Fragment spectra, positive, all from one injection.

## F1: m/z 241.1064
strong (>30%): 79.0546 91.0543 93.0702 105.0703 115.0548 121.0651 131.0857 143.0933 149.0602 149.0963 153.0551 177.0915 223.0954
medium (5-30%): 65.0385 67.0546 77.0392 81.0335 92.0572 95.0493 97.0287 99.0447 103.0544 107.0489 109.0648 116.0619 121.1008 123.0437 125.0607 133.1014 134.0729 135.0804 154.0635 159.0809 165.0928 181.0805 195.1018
C12H17O5+; most likely C12H16O5 as [M+H]+. No structure assigned. Retention 4.7 min.
Candidates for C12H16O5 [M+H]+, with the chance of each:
- Cycloepoxylactone, CCCC1CC2=C(C(=O)O1)C(O)C1OC1C2O, p=4%
- CMPF, CCCc1oc(CCC(=O)O)c(C(=O)O)c1C, p=4%
- Vibralactone Z2, CC(C)(O)C1CC(CC2=CC(=O)OC2)C(=O)O1, p=4%
- something else, p=88%

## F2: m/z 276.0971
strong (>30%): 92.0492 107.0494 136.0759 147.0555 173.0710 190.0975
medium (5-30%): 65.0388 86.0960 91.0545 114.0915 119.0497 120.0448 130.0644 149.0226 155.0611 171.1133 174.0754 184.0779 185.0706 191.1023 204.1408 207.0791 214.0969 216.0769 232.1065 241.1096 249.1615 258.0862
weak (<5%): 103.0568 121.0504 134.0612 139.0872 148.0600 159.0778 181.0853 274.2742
[M+H]+ of C13H13N3O4; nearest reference CC(NC(=O)CC(=O)O)c1nc(=O)c2ccccc2[nH]1, or a close isomer. Compound class: Organoheterocyclic compounds / Diazanaphthalenes. Retention 4.7 min.

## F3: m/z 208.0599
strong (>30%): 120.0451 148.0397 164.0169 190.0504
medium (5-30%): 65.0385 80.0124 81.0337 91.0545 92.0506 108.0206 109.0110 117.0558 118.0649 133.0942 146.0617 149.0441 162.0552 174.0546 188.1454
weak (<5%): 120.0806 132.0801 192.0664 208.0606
Main product ions: 190.0504 C10H8NO3+, 148.0397 C8H6NO2+. C10H10NO4+; most likely C10H9NO4 as [M+H]+. No structure assigned. Retention 4.7 min.

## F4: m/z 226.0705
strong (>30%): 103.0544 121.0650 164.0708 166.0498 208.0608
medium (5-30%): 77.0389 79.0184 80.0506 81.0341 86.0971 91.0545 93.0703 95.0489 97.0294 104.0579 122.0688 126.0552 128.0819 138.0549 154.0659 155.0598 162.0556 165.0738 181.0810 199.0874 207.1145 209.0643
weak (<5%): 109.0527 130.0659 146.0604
C10H12NO5+; most likely C10H11NO5 as [M+H]+. No structure assigned. Retention 4.7 min.

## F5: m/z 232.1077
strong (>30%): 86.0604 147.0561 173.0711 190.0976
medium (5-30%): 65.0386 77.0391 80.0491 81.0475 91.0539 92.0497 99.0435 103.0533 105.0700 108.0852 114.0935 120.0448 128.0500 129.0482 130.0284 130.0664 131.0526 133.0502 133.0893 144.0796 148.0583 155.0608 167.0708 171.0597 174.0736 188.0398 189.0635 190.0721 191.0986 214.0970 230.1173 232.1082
Fragments: 190.0976 C10H12N3O+, 173.0711 C10H9N2O+, 147.0561 C8H7N2O+. C12H14N3O2+; most likely C12H13N3O2 as [M+H]+. No structure assigned. Retention 4.7 min.
Candidates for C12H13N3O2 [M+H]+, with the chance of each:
- N-[1-(4-oxo-3H-quinazolin-2-yl)ethyl]acetamide, CC(=O)NC(C)c1nc2ccccc2c(=O)[nH]1, p=38%
- something else, p=62%

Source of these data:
Sample origin: Penicillium chrysogenum
Instrument: impact II
Preparation in this study: Fungal extracts analyzed on a Bruker Impact II QTOF mass spectrometer.
Material: fungal extract
Study: Set of Amazonian fungal strains part 3
